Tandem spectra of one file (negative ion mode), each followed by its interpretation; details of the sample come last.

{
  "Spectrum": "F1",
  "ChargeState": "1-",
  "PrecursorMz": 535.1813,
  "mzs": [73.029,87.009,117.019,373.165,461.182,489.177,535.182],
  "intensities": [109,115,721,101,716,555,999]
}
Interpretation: The ion is C26H31O12-. Confidence 0.99.
Assigned peaks: 535.182: C26H31O12- precursor; 489.177: C25H29O10- loss of CH2O2; 461.182: C24H29O9- loss of C2H2O3; 373.165: C21H25O6-; 117.019: C4H5O4-; 87.009: C3H3O3-; 73.029: C3H5O2-

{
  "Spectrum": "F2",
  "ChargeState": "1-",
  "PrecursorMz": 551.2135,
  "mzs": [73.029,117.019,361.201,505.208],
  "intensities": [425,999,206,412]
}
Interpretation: The ion is C27H35O12-. Confidence 1.00.
Assigned peaks: 505.208: C26H33O10- loss of CH2O2; 117.019: C4H5O4-; 73.029: C3H5O2-

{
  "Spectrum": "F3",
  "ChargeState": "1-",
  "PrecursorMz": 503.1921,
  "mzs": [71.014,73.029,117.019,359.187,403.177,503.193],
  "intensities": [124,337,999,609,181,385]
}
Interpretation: The ion is C26H31O10-. Confidence 1.00.
Assigned peaks: 503.193: C26H31O10- precursor; 403.177: C22H27O7-; 359.187: C21H27O5-; 117.019: C4H5O4-; 73.029: C3H5O2-; 71.014: C3H3O2-

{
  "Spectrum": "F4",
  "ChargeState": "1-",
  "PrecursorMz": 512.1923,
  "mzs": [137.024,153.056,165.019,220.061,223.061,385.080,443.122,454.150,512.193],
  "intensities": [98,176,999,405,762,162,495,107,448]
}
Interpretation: Ion C27H30NO9-, likely [M-H]- of C27H31NO9; structure open. Confidence 0.91.
Assigned peaks: 512.193: C27H30NO9- precursor; 454.150: C24H24NO8- loss of C3H6O; 443.122: C22H21NO9-•; 385.080: C19H15NO8-•; 223.061: C11H11O5-; 220.061: C11H10NO4-; 165.019: C8H5O4-; 153.056: C8H9O3-; 137.024: C7H5O3-

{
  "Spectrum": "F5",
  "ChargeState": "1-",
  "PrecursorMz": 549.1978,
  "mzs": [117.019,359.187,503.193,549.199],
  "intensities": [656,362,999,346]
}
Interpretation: The ion is C27H33O12-. Confidence 0.99.
Assigned peaks: 549.199: C27H33O12- precursor; 503.193: C26H31O10- loss of CH2O2; 359.187: C21H27O5-; 117.019: C4H5O4-
